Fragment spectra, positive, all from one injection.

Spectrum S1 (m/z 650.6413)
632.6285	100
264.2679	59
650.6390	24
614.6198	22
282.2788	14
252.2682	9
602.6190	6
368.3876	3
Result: Peaks explained: 282.2788 C18H36NO+, 264.2679 C18H34N+. Fragments are those of a ceramide. Mass fits Cer 18:1;O2/24:0, C42H83NO3, as [M+H]+. RT 9.0 min.

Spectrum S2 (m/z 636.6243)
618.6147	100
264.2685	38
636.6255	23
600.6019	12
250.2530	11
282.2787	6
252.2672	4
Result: Assigned ions: 618.6147 C41H80NO2+, 282.2787 C18H36NO+, 264.2685 C18H34N+, 250.2530 C17H32N+. Head-group and chain ions give ceramide: Cer 18:1;O2/23:0, C41H81NO3, [M+H]+. RT 8.8 min.

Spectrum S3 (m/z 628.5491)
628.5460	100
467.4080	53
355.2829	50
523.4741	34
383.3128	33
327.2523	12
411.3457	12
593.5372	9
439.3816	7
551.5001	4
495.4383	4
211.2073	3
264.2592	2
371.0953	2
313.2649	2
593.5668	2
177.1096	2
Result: Fragment formulas: 523.4741 C33H63O4+, 467.4080 C29H55O4+, 439.3816 C27H51O4+, 411.3457 C25H47O4+, 355.2829 C21H39O4+, 327.2523 C19H35O4+. Lipid: TG 34:0 (C37H70O6, [M+NH4]+). RT 8.4 min.

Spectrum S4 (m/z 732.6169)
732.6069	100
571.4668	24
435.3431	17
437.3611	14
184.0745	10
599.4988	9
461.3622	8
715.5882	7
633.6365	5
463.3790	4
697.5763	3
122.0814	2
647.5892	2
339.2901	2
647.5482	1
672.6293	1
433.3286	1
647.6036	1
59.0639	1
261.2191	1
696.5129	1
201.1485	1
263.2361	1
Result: Not annotated. RT 8.7 min.

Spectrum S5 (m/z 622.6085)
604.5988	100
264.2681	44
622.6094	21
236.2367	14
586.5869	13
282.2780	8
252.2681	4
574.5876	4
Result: Fragment formulas: 282.2780 C18H36NO+, 264.2681 C18H34N+, 236.2367 C16H30N+. Level 3: Cer 40:1;O2 | C40H79NO3 | [M+H]+. Sum composition; the individual chains are not resolved. RT 8.5 min.

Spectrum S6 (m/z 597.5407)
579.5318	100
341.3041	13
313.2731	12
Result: Main product ions: 579.5318 C37H71O4+, 341.3041 C21H41O3+, 313.2731 C19H37O3+. Ion C37H73O5+, likely [M+H]+ of C37H72O5; structure open. Likely class: Glycerolipids. RT 8.5 min.

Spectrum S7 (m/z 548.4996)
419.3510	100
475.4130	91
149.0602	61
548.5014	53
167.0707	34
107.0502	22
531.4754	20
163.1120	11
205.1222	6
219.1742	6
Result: Main product ions: 531.4754 C35H63O3+, 475.4130 C31H55O3+, 419.3510 C27H47O3+, 167.0707 C9H11O3+, 149.0602 C9H9O2+, 107.0502 C7H7O+. Ion formula C35H66NO3+; adduct and structure open. Likely class: Fatty Acyls. RT 8.2 min.

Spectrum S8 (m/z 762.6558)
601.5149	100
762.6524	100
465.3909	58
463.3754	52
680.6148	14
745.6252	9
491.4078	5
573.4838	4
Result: Main product ions: 680.6148 C42H82NO5+, 491.4078 C31H55O4+. Lipid: TG 44:3 (C47H84O6, [M+NH4]+). RT 9.4 min.

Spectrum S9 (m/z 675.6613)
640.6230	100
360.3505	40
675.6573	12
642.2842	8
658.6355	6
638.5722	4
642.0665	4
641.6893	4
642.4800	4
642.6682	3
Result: No annotation. RT 9.3 min.

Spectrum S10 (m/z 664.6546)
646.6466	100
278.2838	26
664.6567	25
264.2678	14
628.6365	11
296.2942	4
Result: Fragments: 646.6466 C43H84NO2+, 628.6365 C43H82NO+, 278.2838 C19H36N+, 264.2678 C18H34N+. Ion C43H86NO3+, likely [M+H]+ of C43H85NO3; structure open. Likely class: Sphingolipids. RT 9.1 min.

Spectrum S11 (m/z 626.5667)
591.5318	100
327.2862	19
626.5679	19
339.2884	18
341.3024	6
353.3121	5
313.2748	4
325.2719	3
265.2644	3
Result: Fragment formulas: 591.5318 C38H71O4+, 339.2884 C21H39O3+, 313.2748 C19H37O3+. Ion C38H76NO5+, likely [M+NH4]+ of C38H72O5; structure open. Likely class: Glycerolipids. RT 8.3 min.

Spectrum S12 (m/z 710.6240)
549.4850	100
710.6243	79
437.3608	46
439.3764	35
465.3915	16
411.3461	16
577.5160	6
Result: Fragments: 577.5160 C37H69O4+, 549.4850 C35H65O4+, 465.3915 C29H53O4+, 439.3764 C27H51O4+, 437.3608 C27H49O4+, 411.3461 C25H47O4+. [M+NH4]+ of TG 40:1, C43H80O6 (rule-based lipid annotation). RT 9.2 min.

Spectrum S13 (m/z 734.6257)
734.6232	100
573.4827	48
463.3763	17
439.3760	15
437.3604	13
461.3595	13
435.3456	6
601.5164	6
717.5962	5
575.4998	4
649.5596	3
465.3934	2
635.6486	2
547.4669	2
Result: Peaks explained: 463.3763 C29H51O4+, 439.3760 C27H51O4+, 437.3604 C27H49O4+. triacylglycerol; TG 42:3; C45H80O6; [M+NH4]+. RT 9.1 min.

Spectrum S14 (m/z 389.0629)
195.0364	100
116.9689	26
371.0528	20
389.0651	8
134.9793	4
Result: Unknown. RT 8.4 min.

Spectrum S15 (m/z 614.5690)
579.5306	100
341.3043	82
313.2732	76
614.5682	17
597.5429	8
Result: Assigned ions: 597.5429 C37H73O5+, 341.3043 C21H41O3+, 313.2732 C19H37O3+. DG 16:0_18:0, C37H72O5, [M+NH4]+; diacylglycerol by its class-specific fragments. RT 8.4 min.

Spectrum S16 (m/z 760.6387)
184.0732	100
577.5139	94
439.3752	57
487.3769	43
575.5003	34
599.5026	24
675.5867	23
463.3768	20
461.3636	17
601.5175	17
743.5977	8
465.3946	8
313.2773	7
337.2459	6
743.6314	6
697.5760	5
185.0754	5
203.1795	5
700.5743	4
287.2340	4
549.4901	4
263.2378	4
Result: Fragment formulas: 575.5003 C37H67O4+, 487.3769 C31H51O4+. Lipid: TG 44:4 (C47H82O6, [M+NH4]+). RT 9.3 min.

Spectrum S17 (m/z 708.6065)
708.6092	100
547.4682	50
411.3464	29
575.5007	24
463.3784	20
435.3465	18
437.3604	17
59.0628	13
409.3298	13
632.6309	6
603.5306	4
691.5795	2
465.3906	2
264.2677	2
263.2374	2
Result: Assigned ions: 575.5007 C37H67O4+, 411.3464 C25H47O4+. [M+NH4]+ of TG 40:2, C43H78O6 (rule-based lipid annotation). Only the total of carbons and double bonds is known. RT 8.9 min.

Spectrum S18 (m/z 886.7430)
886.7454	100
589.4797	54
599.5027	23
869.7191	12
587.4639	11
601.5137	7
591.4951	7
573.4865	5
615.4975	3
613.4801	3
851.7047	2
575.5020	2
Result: Best ion formula, uncertain: C55H100NO7+. RT 9.2 min.

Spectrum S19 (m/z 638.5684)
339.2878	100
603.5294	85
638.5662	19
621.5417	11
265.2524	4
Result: Fragment formulas: 621.5417 C39H73O5+, 339.2878 C21H39O3+. [M+NH4]+ of DG 18:1_18:1, C39H72O5 (rule-based lipid annotation). Chain lengths come from the fragments; sn-positions and double-bond positions are open. RT 8.1 min.

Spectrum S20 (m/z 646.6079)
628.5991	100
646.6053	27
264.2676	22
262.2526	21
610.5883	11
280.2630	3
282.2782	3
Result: Ion C42H80NO3+, likely [M+H]+ of C42H79NO3; structure open. Likely class: Sphingolipids. RT 8.2 min.

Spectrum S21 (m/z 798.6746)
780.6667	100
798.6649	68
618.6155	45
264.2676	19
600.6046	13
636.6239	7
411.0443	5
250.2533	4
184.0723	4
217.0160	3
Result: Fragments: 780.6667 C47H90NO7+, 618.6155 C41H80NO2+. Level 4: C47H91NO8 | [M+H]+. RT 8.3 min.

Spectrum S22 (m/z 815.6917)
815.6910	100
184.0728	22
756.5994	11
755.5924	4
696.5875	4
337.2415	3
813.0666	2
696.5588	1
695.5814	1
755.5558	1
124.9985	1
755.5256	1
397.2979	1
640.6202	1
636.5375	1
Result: Lipid: SM 42:1;O2 (C47H95N2O6P, [M+H]+). RT 9.3 min.

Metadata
Source: Homo sapiens
Study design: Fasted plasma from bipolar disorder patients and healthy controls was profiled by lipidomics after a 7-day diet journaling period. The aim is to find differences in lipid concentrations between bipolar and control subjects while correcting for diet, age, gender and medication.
Clinical group: bipolar disorder (type I)
Material: fasted plasma
Method: positive mode QTOF
Project: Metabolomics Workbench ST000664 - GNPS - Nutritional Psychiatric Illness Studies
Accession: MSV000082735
